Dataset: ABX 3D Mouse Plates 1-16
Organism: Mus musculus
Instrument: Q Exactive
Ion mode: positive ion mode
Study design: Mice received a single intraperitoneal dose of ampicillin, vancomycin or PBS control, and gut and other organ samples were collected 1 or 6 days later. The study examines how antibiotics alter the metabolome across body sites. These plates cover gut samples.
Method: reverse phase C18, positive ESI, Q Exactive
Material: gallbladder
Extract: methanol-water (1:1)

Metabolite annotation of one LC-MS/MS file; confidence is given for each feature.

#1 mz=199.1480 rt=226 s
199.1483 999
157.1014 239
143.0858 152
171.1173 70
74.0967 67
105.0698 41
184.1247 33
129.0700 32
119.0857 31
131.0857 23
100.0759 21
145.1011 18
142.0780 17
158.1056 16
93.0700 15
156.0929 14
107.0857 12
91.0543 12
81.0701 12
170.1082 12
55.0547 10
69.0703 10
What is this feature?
The ion is C15H19+.
Annotated peaks: 55.0547 C4H7+ | 81.0701 C6H9+ | 91.0543 C7H7+ | 93.0700 C7H9+ | 105.0698 C8H9+ loss of C7H10 | 107.0857 C8H11+ loss of C7H8 | 119.0857 C9H11+ loss of C6H8 | 129.0700 C10H9+ loss of C5H10 | 131.0857 C10H11+ loss of C5H8 | 143.0858 C11H11+ loss of C4H8 | 145.1011 C11H13+ loss of C4H6 | 157.1014 C12H13+ loss of C3H6 | 171.1173 C13H15+ loss of C2H4 | 184.1247 C14H16+• | 199.1483 precursor

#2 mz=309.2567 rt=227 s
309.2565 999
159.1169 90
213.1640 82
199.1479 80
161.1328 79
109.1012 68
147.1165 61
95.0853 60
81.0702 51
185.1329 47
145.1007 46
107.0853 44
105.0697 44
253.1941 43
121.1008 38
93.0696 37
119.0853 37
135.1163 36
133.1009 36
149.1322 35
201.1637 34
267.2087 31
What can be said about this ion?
The ion is C23H33+. Possibly formed in the source.
Annotated peaks: 81.0702 C6H9+ | 93.0696 C7H9+ | 95.0853 C7H11+ | 105.0697 C8H9+ | 107.0853 C8H11+ | 109.1012 C8H13+ | 119.0853 C9H11+ | 121.1008 C9H13+ | 133.1009 C10H13+ | 135.1163 C10H15+ | 145.1007 C11H13+ | 147.1165 C11H15+ | 149.1322 C11H17+ | 159.1169 C12H15+ | 161.1328 C12H17+ | 185.1329 C14H17+ | 199.1479 C15H19+ | 201.1637 C15H21+ | 213.1640 C16H21+ loss of C7H12 | 309.2565 precursor

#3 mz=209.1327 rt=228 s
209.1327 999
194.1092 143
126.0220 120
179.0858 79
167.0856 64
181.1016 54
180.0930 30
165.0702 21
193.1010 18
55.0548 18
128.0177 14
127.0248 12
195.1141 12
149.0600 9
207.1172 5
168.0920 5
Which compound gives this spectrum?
The ion is C16H17+.
Annotated peaks: 55.0548 C4H7+ | 165.0702 C13H9+ loss of C3H8 | 167.0856 C13H11+ loss of C3H6 | 179.0858 C14H11+ loss of C2H6 | 180.0930 C14H12+• | 181.1016 C14H13+ loss of C2H4 | 193.1010 C15H13+ loss of CH4 | 194.1092 C15H14+• | 209.1327 precursor

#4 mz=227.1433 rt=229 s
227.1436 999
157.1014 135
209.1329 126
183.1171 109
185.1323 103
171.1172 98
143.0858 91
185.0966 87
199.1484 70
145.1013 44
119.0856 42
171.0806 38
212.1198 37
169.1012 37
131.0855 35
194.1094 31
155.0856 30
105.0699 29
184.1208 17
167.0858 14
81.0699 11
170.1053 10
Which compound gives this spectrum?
The ion is C16H19O+.
Annotated peaks: 81.0699 C6H9+ | 105.0699 C8H9+ | 119.0856 C9H11+ | 131.0855 C10H11+ loss of C6H8O | 143.0858 C11H11+ loss of C5H8O | 145.1013 C11H13+ loss of C5H6O | 155.0856 C12H11+ loss of C4H8O | 157.1014 C12H13+ loss of C4H6O | 167.0858 C13H11+ loss of C3H8O | 169.1012 C13H13+ loss of C3H6O | 171.0806 C12H11O+ loss of C4H8 | 171.1172 C13H15+ loss of C3H4O | 183.1171 C14H15+ loss of C2H4O | 185.0966 C13H13O+ loss of C3H6 | 185.1323 C14H17+ loss of C2H2O | 194.1094 C15H14+• | 199.1484 C15H19+ loss of CO | 209.1329 C16H17+ loss of H2O | 212.1198 C15H16O+• | 227.1436 precursor

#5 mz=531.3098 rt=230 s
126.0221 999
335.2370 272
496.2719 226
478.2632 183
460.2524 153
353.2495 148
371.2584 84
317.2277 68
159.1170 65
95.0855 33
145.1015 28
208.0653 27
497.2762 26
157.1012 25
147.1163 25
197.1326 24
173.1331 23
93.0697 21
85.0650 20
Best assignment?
Tentative composition C26H47N2O7S+.
Structure candidates for C26H43NO7S [M+NH4]+, most likely first: CC(CCC(=O)NCCS(=O)(=O)O)C1CCC2C3C(=O)C(O)C4CC(O)CCC4(C)C3CCC12C (in silico): 14% | other: 86%
Annotated peaks: 126.0221 C2H8NO3S+ | 159.1170 C12H15+ | 317.2277 C24H29+ | 371.2584 C24H35O3+ | 460.2524 C26H38NO4S+ loss of H9NO3 | 478.2632 C26H40NO5S+ loss of 2 H2O + NH3 | 496.2719 C26H42NO6S+ loss of H2O + NH3

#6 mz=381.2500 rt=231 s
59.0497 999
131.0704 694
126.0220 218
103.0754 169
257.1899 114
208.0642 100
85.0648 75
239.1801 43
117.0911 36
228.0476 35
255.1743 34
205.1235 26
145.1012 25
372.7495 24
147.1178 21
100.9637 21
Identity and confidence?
Likely formula C18H36O8 ([M+H]+, ion C18H37O8+). Likely class: Organooxygen compounds.
Structure candidates for C18H36O8 [M+H]+, most likely first: CC(O)COC(C)COC(C)COC(C)COC(C)COC(C)C(=O)O (in silico): 18% | CC(O)COC(C)COC(C)COC(C)C(=O)OC(C)COC(C)CO: 5% | CC(O)COC(C)COC(C)COC(C)COC(C)COCCC(=O)O: 3% | other: 74%
Annotated peaks: 59.0497 C3H7O+ | 85.0648 C5H9O+ | 103.0754 C5H11O2+ | 131.0704 C6H11O3+

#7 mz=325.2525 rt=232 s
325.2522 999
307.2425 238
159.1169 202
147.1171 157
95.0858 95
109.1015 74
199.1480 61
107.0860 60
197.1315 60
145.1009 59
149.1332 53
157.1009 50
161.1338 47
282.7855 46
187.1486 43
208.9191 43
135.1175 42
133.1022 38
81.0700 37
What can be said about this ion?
The ion is C23H33O+.
Annotated peaks: 81.0700 C6H9+ | 95.0858 C7H11+ | 107.0860 C8H11+ | 109.1015 C8H13+ | 133.1022 C10H13+ | 135.1175 C10H15+ | 145.1009 C11H13+ | 147.1171 C11H15+ | 149.1332 C11H17+ | 157.1009 C12H13+ | 159.1169 C12H15+ | 187.1486 C14H19+ | 199.1480 C15H19+ | 307.2425 C23H31+ loss of H2O | 325.2522 precursor

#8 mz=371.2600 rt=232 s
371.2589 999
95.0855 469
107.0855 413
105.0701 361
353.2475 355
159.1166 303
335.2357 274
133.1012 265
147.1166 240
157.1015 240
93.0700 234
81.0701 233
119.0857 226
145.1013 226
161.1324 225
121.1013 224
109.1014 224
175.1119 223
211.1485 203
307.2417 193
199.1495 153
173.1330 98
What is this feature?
Tentative composition C24H35O3+.
Annotated peaks: 81.0701 C6H9+ | 93.0700 C7H9+ | 95.0855 C7H11+ | 105.0701 C8H9+ | 107.0855 C8H11+ | 109.1014 C8H13+ | 119.0857 C9H11+ | 121.1013 C9H13+ | 133.1012 C10H13+ | 145.1013 C11H13+ | 147.1166 C11H15+ | 157.1015 C12H13+ | 159.1166 C12H15+ | 161.1324 C12H17+ | 173.1330 C13H17+ | 175.1119 C12H15O+ | 211.1485 C16H19+ | 307.2417 C23H31+ loss of CH2O2 + H2O | 353.2475 C24H33O2+ loss of H2O | 371.2589 precursor

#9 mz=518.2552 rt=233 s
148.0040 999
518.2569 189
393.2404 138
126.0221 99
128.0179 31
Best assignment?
Likely formula C26H41NO6S ([M+Na]+, ion C26H41NNaO6S+).
Annotated peaks: 126.0221 C2H8NO3S+ | 393.2404 C24H34NaO3+ | 518.2569 precursor

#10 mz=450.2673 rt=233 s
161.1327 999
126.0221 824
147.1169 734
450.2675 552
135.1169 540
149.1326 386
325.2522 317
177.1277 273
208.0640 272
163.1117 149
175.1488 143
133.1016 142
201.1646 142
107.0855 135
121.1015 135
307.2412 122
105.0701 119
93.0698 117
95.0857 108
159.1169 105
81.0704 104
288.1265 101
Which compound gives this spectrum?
The ion is C25H40NO4S+.
Annotated peaks: 81.0704 C6H9+ | 93.0698 C7H9+ | 95.0857 C7H11+ | 105.0701 C8H9+ | 107.0855 C8H11+ | 121.1015 C9H13+ | 126.0221 C2H8NO3S+ | 133.1016 C10H13+ | 135.1169 C10H15+ | 147.1169 C11H15+ | 149.1326 C11H17+ | 159.1169 C12H15+ | 161.1327 C12H17+ | 163.1117 C11H15O+ | 175.1488 C13H19+ | 177.1277 C12H17O+ | 201.1646 C15H21+ | 208.0640 C7H14NO4S+ | 288.1265 C13H22NO4S+ | 307.2412 C23H31+ | 325.2522 C23H33O+ | 450.2675 precursor

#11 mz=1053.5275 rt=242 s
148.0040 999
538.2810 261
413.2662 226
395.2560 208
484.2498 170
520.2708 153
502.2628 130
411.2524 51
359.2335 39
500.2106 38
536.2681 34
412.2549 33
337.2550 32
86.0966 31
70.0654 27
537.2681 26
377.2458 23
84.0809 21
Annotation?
Unassigned.

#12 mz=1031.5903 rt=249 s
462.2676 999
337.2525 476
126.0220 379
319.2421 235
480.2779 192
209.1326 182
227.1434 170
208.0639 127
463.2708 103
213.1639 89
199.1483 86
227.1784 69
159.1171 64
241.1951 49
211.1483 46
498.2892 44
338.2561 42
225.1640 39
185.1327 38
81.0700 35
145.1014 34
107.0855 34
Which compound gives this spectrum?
The ion is C52H91N2O14S2+.
Structure candidates for C26H45NO7S [2M+H]+, most likely first: Taurocholic acid, CC(CCC(=O)NCCS(=O)(=O)O)C1CCC2C3C(O)CC4CC(O)CCC4(C)C3CC(O)C12C: 30% | other: 70%
Annotated peaks: 126.0220 C2H8NO3S+ | 159.1171 C12H15+ | 199.1483 C15H19+ | 208.0639 C7H14NO4S+ | 211.1483 C16H19+ | 213.1639 C16H21+ | 227.1434 C16H19O+ | 241.1951 C18H25+ | 462.2676 C26H40NO4S+ | 498.2892 C26H44NO6S+

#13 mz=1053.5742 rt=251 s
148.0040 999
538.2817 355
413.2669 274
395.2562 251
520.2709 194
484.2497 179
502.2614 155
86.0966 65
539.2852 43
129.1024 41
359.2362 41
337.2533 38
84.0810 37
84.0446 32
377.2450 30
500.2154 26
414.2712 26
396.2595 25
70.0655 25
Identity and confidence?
The ion is C52H90N2NaO14S2+.
Structure candidates for C26H45NO7S [2M+Na]+, most likely first: taurohyocholic acid, CC(CCC(=O)NCCS(=O)(=O)O)C1CCC2C3C(O)C(O)C4CC(O)CCC4(C)C3CCC12C: 13% | Taurocholic acid, CC(CCC(=O)NCCS(=O)(=O)O)C1CCC2C3C(O)CC4CC(O)CCC4(C)C3CC(O)C12C: 7% | other: 80%
Annotated peaks: 86.0966 C5H12N+ | 129.1024 C6H13N2O+

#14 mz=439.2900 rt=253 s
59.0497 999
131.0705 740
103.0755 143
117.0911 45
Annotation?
Likely formula C21H42O9 ([M+H]+, ion C21H43O9+). Likely class: Organooxygen compounds.
Structure candidates for C21H42O9 [M+H]+, most likely first: CC(O)COC(C)COC(C)COC(C)COC(C)COC(C)COC(C)C(=O)O (in silico): 17% | CC(O)COC(C)COC(C)COC(C)COC(C)COC(C)COCCC(=O)O: 8% | other: 75%
Annotated peaks: 59.0497 C3H7O+ | 103.0755 C5H11O2+ | 117.0911 C6H13O2+ | 131.0705 C6H11O3+

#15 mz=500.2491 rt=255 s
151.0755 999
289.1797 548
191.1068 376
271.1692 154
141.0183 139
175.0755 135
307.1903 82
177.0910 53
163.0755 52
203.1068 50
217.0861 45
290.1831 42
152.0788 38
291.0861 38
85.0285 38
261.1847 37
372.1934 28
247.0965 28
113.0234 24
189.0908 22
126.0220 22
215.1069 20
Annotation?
Likely formula C24H34O10 ([M+NH4]+, ion C24H38NO10+).
Annotated peaks: 141.0183 C6H5O4+ | 151.0755 C9H11O2+ | 163.0755 C10H11O2+ | 175.0755 C11H11O2+ | 177.0910 C11H13O2+ | 191.1068 C12H15O2+ | 203.1068 C13H15O2+ | 217.0861 C13H13O3+ | 271.1692 C18H23O2+ | 289.1797 C18H25O3+ | 307.1903 C18H27O4+

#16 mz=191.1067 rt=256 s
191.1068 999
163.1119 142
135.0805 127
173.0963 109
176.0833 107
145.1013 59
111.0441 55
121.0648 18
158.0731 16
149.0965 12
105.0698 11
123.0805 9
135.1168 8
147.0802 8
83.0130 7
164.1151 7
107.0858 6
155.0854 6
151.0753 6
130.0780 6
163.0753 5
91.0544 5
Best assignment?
The ion is C12H15O2+.
Annotated peaks: 83.0130 C4H3O2+ | 105.0698 C8H9+ loss of C4H6O2 | 107.0858 C8H11+ loss of C4H4O2 | 111.0441 C6H7O2+ loss of C6H8 | 121.0648 C8H9O+ loss of C4H6O | 123.0805 C8H11O+ loss of C4H4O | 135.0805 C9H11O+ loss of C3H4O | 135.1168 C10H15+ loss of C2O2 | 145.1013 C11H13+ loss of CH2O2 | 147.0802 C10H11O+ loss of C2H4O | 149.0965 C10H13O+ loss of C2H2O | 158.0731 C11H10O+• | 163.1119 C11H15O+ loss of CO | 173.0963 C12H13O+ loss of H2O | 176.0833 C11H12O2+• | 191.1068 precursor

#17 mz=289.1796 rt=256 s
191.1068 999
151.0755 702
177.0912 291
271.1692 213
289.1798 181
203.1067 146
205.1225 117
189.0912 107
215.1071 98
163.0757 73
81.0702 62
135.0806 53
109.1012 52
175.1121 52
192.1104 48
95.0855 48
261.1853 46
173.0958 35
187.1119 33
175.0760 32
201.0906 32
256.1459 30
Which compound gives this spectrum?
The ion is C18H25O3+.
Annotated peaks: 81.0702 C6H9+ | 95.0855 C7H11+ | 109.1012 C8H13+ | 135.0806 C9H11O+ | 151.0755 C9H11O2+ | 163.0757 C10H11O2+ | 175.1121 C12H15O+ | 177.0912 C11H13O2+ | 189.0912 C12H13O2+ | 191.1068 C12H15O2+ loss of C6H10O | 203.1067 C13H15O2+ loss of C5H10O | 205.1225 C13H17O2+ loss of C5H8O | 215.1071 C14H15O2+ loss of C4H10O | 261.1853 C17H25O2+ loss of CO | 271.1692 C18H23O2+ loss of H2O | 289.1798 precursor

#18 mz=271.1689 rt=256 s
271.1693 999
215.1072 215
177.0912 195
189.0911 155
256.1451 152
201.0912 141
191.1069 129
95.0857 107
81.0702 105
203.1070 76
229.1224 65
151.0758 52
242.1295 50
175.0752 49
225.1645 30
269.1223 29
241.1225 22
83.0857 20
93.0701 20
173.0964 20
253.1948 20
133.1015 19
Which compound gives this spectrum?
The ion is C18H23O2+.
Annotated peaks: 81.0702 C6H9+ | 83.0857 C6H11+ | 93.0701 C7H9+ | 95.0857 C7H11+ | 133.1015 C10H13+ | 151.0758 C9H11O2+ | 173.0964 C12H13O+ loss of C6H10O | 175.0752 C11H11O2+ loss of C7H12 | 177.0912 C11H13O2+ loss of C7H10 | 189.0911 C12H13O2+ loss of C6H10 | 191.1069 C12H15O2+ loss of C6H8 | 201.0912 C13H13O2+ loss of C5H10 | 203.1070 C13H15O2+ loss of C5H8 | 215.1072 C14H15O2+ loss of C4H8 | 225.1645 C17H21+ loss of CH2O2 | 229.1224 C15H17O2+ loss of C3H6 | 241.1225 C16H17O2+ loss of C2H6 | 242.1295 C16H18O2+• | 256.1451 C17H20O2+• | 271.1693 precursor

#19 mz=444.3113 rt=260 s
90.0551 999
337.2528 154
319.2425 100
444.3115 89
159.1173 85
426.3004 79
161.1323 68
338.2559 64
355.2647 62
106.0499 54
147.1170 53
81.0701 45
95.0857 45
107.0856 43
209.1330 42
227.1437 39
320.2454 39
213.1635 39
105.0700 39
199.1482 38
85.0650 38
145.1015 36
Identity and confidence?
Likely formula C27H45NO6 ([M+H-2H2O]+, ion C27H42NO4+).
Structure candidates for C27H45NO6 [M+H-2H2O]+, most likely first: Ala-aMCA, CC(NC(=O)CCC(C)C1CCC2C3C(O)C(O)C4CC(O)CCC4(C)C3CCC12C)C(=O)O (in silico): 22% | other: 78%
Annotated peaks: 81.0701 C6H9+ | 90.0551 C3H8NO2+ | 95.0857 C7H11+ | 106.0499 C3H8NO3+ | 107.0856 C8H11+ | 147.1170 C11H15+ | 159.1173 C12H15+ | 161.1323 C12H17+ | 209.1330 C16H17+ | 319.2425 C24H31+ | 337.2528 C24H33O+ | 355.2647 C24H35O2+ loss of C3H7NO2 | 426.3004 C27H40NO3+ loss of H2O | 444.3115 precursor

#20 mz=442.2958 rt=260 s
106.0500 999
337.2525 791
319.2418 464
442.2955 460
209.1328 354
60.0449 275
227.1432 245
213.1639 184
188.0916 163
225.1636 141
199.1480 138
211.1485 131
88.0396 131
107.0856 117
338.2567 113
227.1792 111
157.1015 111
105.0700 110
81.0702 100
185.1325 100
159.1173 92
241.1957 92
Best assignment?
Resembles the [M+H-2H2O]+ spectrum of Ser-DCA (CC(CCC(=O)NC(CO)C(=O)O)C1CCC2C3CCC4CC(O)CCC4(C)C3CC(O)C12C, m/z 444.3108); the precursor differs by -H2. 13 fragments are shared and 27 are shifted. Ion formula C27H40NO4+.
Annotated peaks: 81.0702 C6H9+ | 88.0396 C3H6NO2+ | 105.0700 C8H9+ | 106.0500 C3H8NO3+ | 107.0856 C8H11+ | 157.1015 C12H13+ | 159.1173 C12H15+ | 185.1325 C14H17+ | 188.0916 C8H14NO4+ | 199.1480 C15H19+ | 209.1328 C16H17+ | 211.1485 C16H19+ | 213.1639 C16H21+ | 225.1636 C17H21+ | 227.1432 C16H19O+ | 227.1792 C17H23+ | 241.1957 C18H25+ | 319.2418 C24H31+ | 337.2525 C24H33O+ | 442.2955 precursor

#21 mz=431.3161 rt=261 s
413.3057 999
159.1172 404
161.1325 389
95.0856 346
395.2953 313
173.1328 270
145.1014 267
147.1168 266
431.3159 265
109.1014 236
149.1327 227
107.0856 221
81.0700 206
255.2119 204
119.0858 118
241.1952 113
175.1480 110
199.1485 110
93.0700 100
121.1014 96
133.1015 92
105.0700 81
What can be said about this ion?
The ion is C27H43O4+.
Annotated peaks: 81.0700 C6H9+ | 93.0700 C7H9+ | 95.0856 C7H11+ | 105.0700 C8H9+ | 107.0856 C8H11+ | 109.1014 C8H13+ | 119.0858 C9H11+ | 121.1014 C9H13+ | 133.1015 C10H13+ | 145.1014 C11H13+ | 147.1168 C11H15+ | 149.1327 C11H17+ | 159.1172 C12H15+ | 161.1325 C12H17+ | 173.1328 C13H17+ | 175.1480 C13H19+ | 199.1485 C15H19+ | 241.1952 C18H25+ | 255.2119 C19H27+ | 395.2953 C27H39O2+ loss of 2 H2O | 413.3057 C27H41O3+ loss of H2O | 431.3159 precursor

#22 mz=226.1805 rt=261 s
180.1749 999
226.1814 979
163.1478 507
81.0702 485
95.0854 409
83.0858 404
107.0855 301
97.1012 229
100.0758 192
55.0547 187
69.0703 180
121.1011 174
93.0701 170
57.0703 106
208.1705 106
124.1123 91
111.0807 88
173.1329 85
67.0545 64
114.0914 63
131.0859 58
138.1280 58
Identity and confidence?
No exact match. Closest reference: FA 13:1;O2 ([M+H-H2O]+ 227.1642), shifted by -0.9840 (+HN -O). (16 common, 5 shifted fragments) Ion formula C13H24NO2+. Probably O replaced by NH (such as acid to amide); the site is not known. Treat the relationship as a lead only.
Annotated peaks: 55.0547 C4H7+ | 57.0703 C4H9+ | 67.0545 C5H7+ | 69.0703 C5H9+ | 81.0702 C6H9+ | 83.0858 C6H11+ | 93.0701 C7H9+ | 95.0854 C7H11+ | 97.1012 C7H13+ | 100.0758 C5H10NO+ | 107.0855 C8H11+ | 111.0807 C7H11O+ | 114.0914 C6H12NO+ | 121.1011 C9H13+ | 124.1123 C8H14N+ | 138.1280 C9H16N+ loss of C4H8O2 | 163.1478 C12H19+ loss of CH5NO2 | 180.1749 C12H22N+ loss of CH2O2 | 226.1814 precursor

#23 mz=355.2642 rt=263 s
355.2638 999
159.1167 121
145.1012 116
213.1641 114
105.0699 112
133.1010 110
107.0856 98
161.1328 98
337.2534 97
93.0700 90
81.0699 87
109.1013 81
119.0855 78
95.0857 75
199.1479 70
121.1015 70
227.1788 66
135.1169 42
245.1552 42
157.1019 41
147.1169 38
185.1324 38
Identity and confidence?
The ion is C24H35O2+.
Annotated peaks: 81.0699 C6H9+ | 93.0700 C7H9+ | 95.0857 C7H11+ | 105.0699 C8H9+ | 107.0856 C8H11+ | 109.1013 C8H13+ | 119.0855 C9H11+ | 121.1015 C9H13+ | 133.1010 C10H13+ | 135.1169 C10H15+ | 145.1012 C11H13+ | 147.1169 C11H15+ | 157.1019 C12H13+ | 159.1167 C12H15+ | 161.1328 C12H17+ | 185.1324 C14H17+ | 199.1479 C15H19+ | 213.1641 C16H21+ | 227.1788 C17H23+ | 337.2534 C24H33O+ loss of H2O | 355.2638 precursor

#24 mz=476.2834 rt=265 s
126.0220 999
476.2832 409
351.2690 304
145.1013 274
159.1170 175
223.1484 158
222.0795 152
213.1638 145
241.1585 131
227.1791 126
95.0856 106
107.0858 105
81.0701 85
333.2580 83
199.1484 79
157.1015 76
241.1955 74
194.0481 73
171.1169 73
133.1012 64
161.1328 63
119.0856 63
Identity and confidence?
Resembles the [M+H-2H2O]+ spectrum of (((7a,12b)-7,12-dihydroxy-24-oxocholan-24-yl)amino)ethanesulfonic acid (CC(CCC(=O)NCCS(=O)(=O)O)C1CCC2C3C(O)CC4CCCCC4(C)C3CC(O)C12C, m/z 464.2829); the precursor differs by +C. 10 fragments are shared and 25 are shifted. Ion formula C27H42NO4S+. Treat the relationship as a lead only.
Annotated peaks: 81.0701 C6H9+ | 95.0856 C7H11+ | 107.0858 C8H11+ | 119.0856 C9H11+ | 126.0220 C2H8NO3S+ | 133.1012 C10H13+ | 145.1013 C11H13+ | 157.1015 C12H13+ | 159.1170 C12H15+ | 161.1328 C12H17+ | 171.1169 C13H15+ | 199.1484 C15H19+ | 213.1638 C16H21+ | 223.1484 C17H19+ | 227.1791 C17H23+ | 241.1585 C17H21O+ | 241.1955 C18H25+ | 333.2580 C25H33+ | 351.2690 C25H35O+ | 476.2832 precursor

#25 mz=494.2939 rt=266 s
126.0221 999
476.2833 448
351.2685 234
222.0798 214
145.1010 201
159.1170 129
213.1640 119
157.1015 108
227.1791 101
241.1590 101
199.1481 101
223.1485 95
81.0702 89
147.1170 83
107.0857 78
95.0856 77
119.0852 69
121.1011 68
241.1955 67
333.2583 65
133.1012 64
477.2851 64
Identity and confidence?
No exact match. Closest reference: Taurocholic acid, CC(CCC(O)=NCCS(=O)(=O)O)C1CCC2C3C(O)CC4CC(O)CCC4(C)C3CC(O)C12C ([M+H-2H2O]+ 480.2778), shifted by +14.0157 (+CH2). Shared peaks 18, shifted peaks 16. Ion formula C27H44NO5S+. Reads as one more CH2 (methylated form or homolog). The scaffold is a hypothesis.
Annotated peaks: 81.0702 C6H9+ | 95.0856 C7H11+ | 107.0857 C8H11+ | 119.0852 C9H11+ | 121.1011 C9H13+ | 126.0221 C2H8NO3S+ | 133.1012 C10H13+ | 145.1010 C11H13+ | 147.1170 C11H15+ | 157.1015 C12H13+ | 159.1170 C12H15+ | 199.1481 C15H19+ | 213.1640 C16H21+ | 222.0798 C8H16NO4S+ | 223.1485 C17H19+ | 227.1791 C17H23+ | 241.1590 C17H21O+ | 241.1955 C18H25+ | 333.2583 C25H33+ | 351.2685 C25H35O+ | 476.2833 C27H42NO4S+ loss of H2O
